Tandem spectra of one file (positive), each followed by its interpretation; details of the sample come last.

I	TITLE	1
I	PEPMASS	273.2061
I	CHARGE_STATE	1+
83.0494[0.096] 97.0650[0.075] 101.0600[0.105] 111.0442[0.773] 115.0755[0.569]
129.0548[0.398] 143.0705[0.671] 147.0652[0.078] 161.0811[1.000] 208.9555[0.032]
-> Ion C15H29O4+, likely [M+H]+ of C15H28O4; structure open. Class: Fatty Acyls. RT = 13.6 min.
Peak assignments: 161.0811: C7H13O4+ (C8H16 lost); 147.0652: C6H11O4+ (C9H18 lost); 143.0705: C7H11O3+ (C8H18O lost); 129.0548: C6H9O3+ (C9H20O lost); 115.0755: C6H11O2+ (C9H18O2 lost); 111.0442: C6H7O2+ (C9H22O2 lost); 101.0600: C5H9O2+ (C10H20O2 lost); 97.0650: C6H9O+ (C9H20O3 lost); 83.0494: C5H7O+ (C10H22O3 lost)

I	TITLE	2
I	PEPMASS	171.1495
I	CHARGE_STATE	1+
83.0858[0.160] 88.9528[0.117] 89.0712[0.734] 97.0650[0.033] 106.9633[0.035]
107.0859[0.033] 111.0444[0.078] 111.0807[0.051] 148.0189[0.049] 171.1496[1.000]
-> Ion C9H19N2O+, likely [M+H]+ of C9H18N2O; structure open. RT = 13.7 min.
Peak assignments: 171.1496: C9H19N2O+ (precursor); 111.0807: C7H11O+ (C2H8N2 lost); 107.0859: C8H11+ (CH8N2O lost); 97.0650: C6H9O+ (C3H10N2 lost); 89.0712: C3H9N2O+ (C6H10 lost); 83.0858: C6H11+ (C3H8N2O lost)

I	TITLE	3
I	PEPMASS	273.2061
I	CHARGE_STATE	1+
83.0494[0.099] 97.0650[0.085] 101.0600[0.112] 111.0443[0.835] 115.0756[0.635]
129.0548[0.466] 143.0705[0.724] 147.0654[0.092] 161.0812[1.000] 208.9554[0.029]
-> Ion C15H29O4+, likely [M+H]+ of C15H28O4; structure open. Class: Fatty Acyls. RT = 13.7 min.
Peak assignments: 161.0812: C7H13O4+ (C8H16 lost); 147.0654: C6H11O4+ (C9H18 lost); 143.0705: C7H11O3+ (C8H18O lost); 129.0548: C6H9O3+ (C9H20O lost); 115.0756: C6H11O2+ (C9H18O2 lost); 111.0443: C6H7O2+ (C9H22O2 lost); 101.0600: C5H9O2+ (C10H20O2 lost); 97.0650: C6H9O+ (C9H20O3 lost); 83.0494: C5H7O+ (C10H22O3 lost)

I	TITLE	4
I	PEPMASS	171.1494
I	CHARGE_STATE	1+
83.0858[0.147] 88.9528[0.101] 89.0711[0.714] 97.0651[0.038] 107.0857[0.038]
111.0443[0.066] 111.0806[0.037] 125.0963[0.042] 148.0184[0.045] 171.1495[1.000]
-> Ion C9H19N2O+, likely [M+H]+ of C9H18N2O; structure open. RT = 13.8 min.
Peak assignments: 171.1495: C9H19N2O+ (precursor); 125.0963: C8H13O+ (CH6N2 lost); 111.0806: C7H11O+ (C2H8N2 lost); 107.0857: C8H11+ (CH8N2O lost); 97.0651: C6H9O+ (C3H10N2 lost); 89.0711: C3H9N2O+ (C6H10 lost); 83.0858: C6H11+ (C3H8N2O lost)

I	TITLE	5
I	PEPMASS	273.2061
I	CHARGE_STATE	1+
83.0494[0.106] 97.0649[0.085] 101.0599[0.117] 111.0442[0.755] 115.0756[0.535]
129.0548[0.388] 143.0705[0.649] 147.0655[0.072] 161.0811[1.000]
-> Ion C15H29O4+, likely [M+H]+ of C15H28O4; structure open. RT = 13.8 min.
Peak assignments: 161.0811: C7H13O4+ (C8H16 lost); 147.0655: C6H11O4+ (C9H18 lost); 143.0705: C7H11O3+ (C8H18O lost); 129.0548: C6H9O3+ (C9H20O lost); 115.0756: C6H11O2+ (C9H18O2 lost); 111.0442: C6H7O2+ (C9H22O2 lost); 101.0599: C5H9O2+ (C10H20O2 lost); 97.0649: C6H9O+ (C9H20O3 lost); 83.0494: C5H7O+ (C10H22O3 lost)

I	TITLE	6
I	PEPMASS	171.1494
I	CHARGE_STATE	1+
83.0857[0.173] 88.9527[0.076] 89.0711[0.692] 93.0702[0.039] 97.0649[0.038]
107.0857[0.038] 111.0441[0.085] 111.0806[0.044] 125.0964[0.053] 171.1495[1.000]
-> Ion C9H19N2O+, likely [M+H]+ of C9H18N2O; structure open. RT = 13.9 min.
Peak assignments: 171.1495: C9H19N2O+ (precursor); 125.0964: C8H13O+ (CH6N2 lost); 111.0806: C7H11O+ (C2H8N2 lost); 107.0857: C8H11+ (CH8N2O lost); 97.0649: C6H9O+ (C3H10N2 lost); 93.0702: C7H9+ (C2H10N2O lost); 89.0711: C3H9N2O+ (C6H10 lost); 83.0857: C6H11+ (C3H8N2O lost)

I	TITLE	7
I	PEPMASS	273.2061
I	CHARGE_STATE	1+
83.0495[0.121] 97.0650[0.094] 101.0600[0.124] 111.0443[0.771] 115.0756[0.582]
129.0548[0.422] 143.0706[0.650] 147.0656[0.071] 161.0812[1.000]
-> Ion C15H29O4+, likely [M+H]+ of C15H28O4; structure open. Class: Fatty Acyls. RT = 13.9 min.
Peak assignments: 161.0812: C7H13O4+ (C8H16 lost); 147.0656: C6H11O4+ (C9H18 lost); 143.0706: C7H11O3+ (C8H18O lost); 129.0548: C6H9O3+ (C9H20O lost); 115.0756: C6H11O2+ (C9H18O2 lost); 111.0443: C6H7O2+ (C9H22O2 lost); 101.0600: C5H9O2+ (C10H20O2 lost); 97.0650: C6H9O+ (C9H20O3 lost); 83.0495: C5H7O+ (C10H22O3 lost)

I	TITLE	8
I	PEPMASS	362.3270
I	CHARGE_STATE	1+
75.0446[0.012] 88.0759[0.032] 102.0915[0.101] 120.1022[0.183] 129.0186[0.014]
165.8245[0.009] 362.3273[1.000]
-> Ion formula probably C20H44NO4+. RT = 13.9 min.
Peak assignments: 362.3273: C20H44NO4+ (precursor); 120.1022: C5H14NO2+; 102.0915: C5H12NO+; 88.0759: C4H10NO+; 75.0446: C3H7O2+

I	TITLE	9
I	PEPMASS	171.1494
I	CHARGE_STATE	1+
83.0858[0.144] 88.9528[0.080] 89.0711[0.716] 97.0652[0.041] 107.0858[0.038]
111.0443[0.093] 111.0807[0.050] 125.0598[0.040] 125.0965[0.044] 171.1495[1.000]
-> Ion C9H19N2O+, likely [M+H]+ of C9H18N2O; structure open. RT = 14.0 min.
Peak assignments: 171.1495: C9H19N2O+ (precursor); 125.0965: C8H13O+ (CH6N2 lost); 111.0807: C7H11O+ (C2H8N2 lost); 107.0858: C8H11+ (CH8N2O lost); 97.0652: C6H9O+ (C3H10N2 lost); 89.0711: C3H9N2O+ (C6H10 lost); 83.0858: C6H11+ (C3H8N2O lost)

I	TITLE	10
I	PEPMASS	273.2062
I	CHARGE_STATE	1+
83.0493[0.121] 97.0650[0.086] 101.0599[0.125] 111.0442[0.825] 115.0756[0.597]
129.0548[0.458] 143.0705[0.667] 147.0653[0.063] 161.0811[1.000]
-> Ion C15H29O4+, likely [M+H]+ of C15H28O4; structure open. RT = 14.0 min.
Peak assignments: 161.0811: C7H13O4+ (C8H16 lost); 147.0653: C6H11O4+ (C9H18 lost); 143.0705: C7H11O3+ (C8H18O lost); 129.0548: C6H9O3+ (C9H20O lost); 115.0756: C6H11O2+ (C9H18O2 lost); 111.0442: C6H7O2+ (C9H22O2 lost); 101.0599: C5H9O2+ (C10H20O2 lost); 97.0650: C6H9O+ (C9H20O3 lost); 83.0493: C5H7O+ (C10H22O3 lost)

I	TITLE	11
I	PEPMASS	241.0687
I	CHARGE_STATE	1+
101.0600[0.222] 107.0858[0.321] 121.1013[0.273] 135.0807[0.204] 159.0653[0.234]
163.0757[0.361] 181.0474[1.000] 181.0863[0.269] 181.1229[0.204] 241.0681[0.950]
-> Ion C9H14NaO6+, likely [M+Na]+ of C9H14O6; structure open. RT = 14.0 min.
Peak assignments: 241.0681: C9H14NaO6+ (precursor); 181.0474: C7H10NaO4+ (C2H4O2 lost); 159.0653: C7H11O4+ (C2H3NaO2 lost); 101.0600: C5H9O2+ (C4H5NaO4 lost)
Chance of each structure for C9H14O6 [M+Na]+: triacetin, CC(=O)OCC(COC(C)=O)OC(C)=O 16%; other 84%

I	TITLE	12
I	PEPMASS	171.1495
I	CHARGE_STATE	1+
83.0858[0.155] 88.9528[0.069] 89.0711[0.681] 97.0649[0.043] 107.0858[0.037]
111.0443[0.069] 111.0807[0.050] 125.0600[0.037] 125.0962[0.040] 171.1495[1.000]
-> Ion C9H19N2O+, likely [M+H]+ of C9H18N2O; structure open. RT = 14.1 min.
Peak assignments: 171.1495: C9H19N2O+ (precursor); 125.0962: C8H13O+ (CH6N2 lost); 111.0807: C7H11O+ (C2H8N2 lost); 107.0858: C8H11+ (CH8N2O lost); 97.0649: C6H9O+ (C3H10N2 lost); 89.0711: C3H9N2O+ (C6H10 lost); 83.0858: C6H11+ (C3H8N2O lost)

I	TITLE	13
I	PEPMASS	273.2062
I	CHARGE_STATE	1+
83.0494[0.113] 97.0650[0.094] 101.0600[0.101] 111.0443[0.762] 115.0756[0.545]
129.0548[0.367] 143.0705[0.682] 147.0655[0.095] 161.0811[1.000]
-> Ion C15H29O4+, likely [M+H]+ of C15H28O4; structure open. RT = 14.1 min.
Peak assignments: 161.0811: C7H13O4+ (C8H16 lost); 147.0655: C6H11O4+ (C9H18 lost); 143.0705: C7H11O3+ (C8H18O lost); 129.0548: C6H9O3+ (C9H20O lost); 115.0756: C6H11O2+ (C9H18O2 lost); 111.0443: C6H7O2+ (C9H22O2 lost); 101.0600: C5H9O2+ (C10H20O2 lost); 97.0650: C6H9O+ (C9H20O3 lost); 83.0494: C5H7O+ (C10H22O3 lost)

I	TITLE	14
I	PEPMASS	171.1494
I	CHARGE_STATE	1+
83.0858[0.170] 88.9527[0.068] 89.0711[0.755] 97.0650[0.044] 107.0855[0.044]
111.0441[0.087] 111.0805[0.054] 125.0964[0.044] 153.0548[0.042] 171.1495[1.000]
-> Ion C9H19N2O+, likely [M+H]+ of C9H18N2O; structure open. RT = 14.2 min.
Peak assignments: 171.1495: C9H19N2O+ (precursor); 125.0964: C8H13O+ (CH6N2 lost); 111.0805: C7H11O+ (C2H8N2 lost); 107.0855: C8H11+ (CH8N2O lost); 97.0650: C6H9O+ (C3H10N2 lost); 89.0711: C3H9N2O+ (C6H10 lost); 83.0858: C6H11+ (C3H8N2O lost)

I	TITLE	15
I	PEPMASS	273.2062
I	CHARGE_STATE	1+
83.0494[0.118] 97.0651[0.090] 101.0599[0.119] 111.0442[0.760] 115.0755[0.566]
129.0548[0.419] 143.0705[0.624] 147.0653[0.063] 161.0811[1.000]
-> Ion C15H29O4+, likely [M+H]+ of C15H28O4; structure open. RT = 14.2 min.
Peak assignments: 161.0811: C7H13O4+ (C8H16 lost); 147.0653: C6H11O4+ (C9H18 lost); 143.0705: C7H11O3+ (C8H18O lost); 129.0548: C6H9O3+ (C9H20O lost); 115.0755: C6H11O2+ (C9H18O2 lost); 111.0442: C6H7O2+ (C9H22O2 lost); 101.0599: C5H9O2+ (C10H20O2 lost); 97.0651: C6H9O+ (C9H20O3 lost); 83.0494: C5H7O+ (C10H22O3 lost)

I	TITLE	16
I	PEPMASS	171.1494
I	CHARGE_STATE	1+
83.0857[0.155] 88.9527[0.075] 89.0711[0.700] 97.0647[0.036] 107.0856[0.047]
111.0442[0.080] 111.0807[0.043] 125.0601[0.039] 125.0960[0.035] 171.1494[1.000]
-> Ion C9H19N2O+, likely [M+H]+ of C9H18N2O; structure open. RT = 14.2 min.
Peak assignments: 171.1494: C9H19N2O+ (precursor); 125.0960: C8H13O+ (CH6N2 lost); 111.0807: C7H11O+ (C2H8N2 lost); 107.0856: C8H11+ (CH8N2O lost); 97.0647: C6H9O+ (C3H10N2 lost); 89.0711: C3H9N2O+ (C6H10 lost); 83.0857: C6H11+ (C3H8N2O lost)

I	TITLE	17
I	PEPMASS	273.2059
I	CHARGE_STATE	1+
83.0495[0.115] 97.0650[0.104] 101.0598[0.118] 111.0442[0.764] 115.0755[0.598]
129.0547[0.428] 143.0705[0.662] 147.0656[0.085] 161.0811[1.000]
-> Ion C15H29O4+, likely [M+H]+ of C15H28O4; structure open. RT = 14.3 min.
Peak assignments: 161.0811: C7H13O4+ (C8H16 lost); 147.0656: C6H11O4+ (C9H18 lost); 143.0705: C7H11O3+ (C8H18O lost); 129.0547: C6H9O3+ (C9H20O lost); 115.0755: C6H11O2+ (C9H18O2 lost); 111.0442: C6H7O2+ (C9H22O2 lost); 101.0598: C5H9O2+ (C10H20O2 lost); 97.0650: C6H9O+ (C9H20O3 lost); 83.0495: C5H7O+ (C10H22O3 lost)

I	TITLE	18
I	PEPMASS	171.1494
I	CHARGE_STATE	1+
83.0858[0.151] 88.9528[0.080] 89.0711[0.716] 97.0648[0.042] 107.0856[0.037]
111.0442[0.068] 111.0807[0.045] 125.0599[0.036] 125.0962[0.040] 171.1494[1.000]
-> Ion C9H19N2O+, likely [M+H]+ of C9H18N2O; structure open. RT = 14.3 min.
Peak assignments: 171.1494: C9H19N2O+ (precursor); 125.0962: C8H13O+ (CH6N2 lost); 111.0807: C7H11O+ (C2H8N2 lost); 107.0856: C8H11+ (CH8N2O lost); 97.0648: C6H9O+ (C3H10N2 lost); 89.0711: C3H9N2O+ (C6H10 lost); 83.0858: C6H11+ (C3H8N2O lost)

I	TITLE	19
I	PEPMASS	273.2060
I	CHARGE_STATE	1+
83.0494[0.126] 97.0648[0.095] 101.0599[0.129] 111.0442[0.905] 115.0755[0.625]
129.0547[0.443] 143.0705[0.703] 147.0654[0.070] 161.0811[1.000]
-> Ion C15H29O4+, likely [M+H]+ of C15H28O4; structure open. RT = 14.3 min.
Peak assignments: 161.0811: C7H13O4+ (C8H16 lost); 147.0654: C6H11O4+ (C9H18 lost); 143.0705: C7H11O3+ (C8H18O lost); 129.0547: C6H9O3+ (C9H20O lost); 115.0755: C6H11O2+ (C9H18O2 lost); 111.0442: C6H7O2+ (C9H22O2 lost); 101.0599: C5H9O2+ (C10H20O2 lost); 97.0648: C6H9O+ (C9H20O3 lost); 83.0494: C5H7O+ (C10H22O3 lost)

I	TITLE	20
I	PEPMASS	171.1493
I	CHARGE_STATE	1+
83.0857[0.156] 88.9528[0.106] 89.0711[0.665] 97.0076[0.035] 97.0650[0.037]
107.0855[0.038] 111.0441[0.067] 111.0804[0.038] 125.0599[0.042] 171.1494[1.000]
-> Ion C9H19N2O+, likely [M+H]+ of C9H18N2O; structure open. RT = 14.4 min.
Peak assignments: 171.1494: C9H19N2O+ (precursor); 111.0804: C7H11O+ (C2H8N2 lost); 107.0855: C8H11+ (CH8N2O lost); 97.0650: C6H9O+ (C3H10N2 lost); 89.0711: C3H9N2O+ (C6H10 lost); 83.0857: C6H11+ (C3H8N2O lost)

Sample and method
Source given for the study: environmental samples
Acquired on: Q Exactive
Preparation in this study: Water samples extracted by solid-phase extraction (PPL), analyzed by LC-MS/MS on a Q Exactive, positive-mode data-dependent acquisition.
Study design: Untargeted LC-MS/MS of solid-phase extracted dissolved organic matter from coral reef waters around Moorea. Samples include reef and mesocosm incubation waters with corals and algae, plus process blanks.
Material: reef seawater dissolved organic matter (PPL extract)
Setting: coral reef, Moorea
Extract: solid-phase extraction (PPL)
Project: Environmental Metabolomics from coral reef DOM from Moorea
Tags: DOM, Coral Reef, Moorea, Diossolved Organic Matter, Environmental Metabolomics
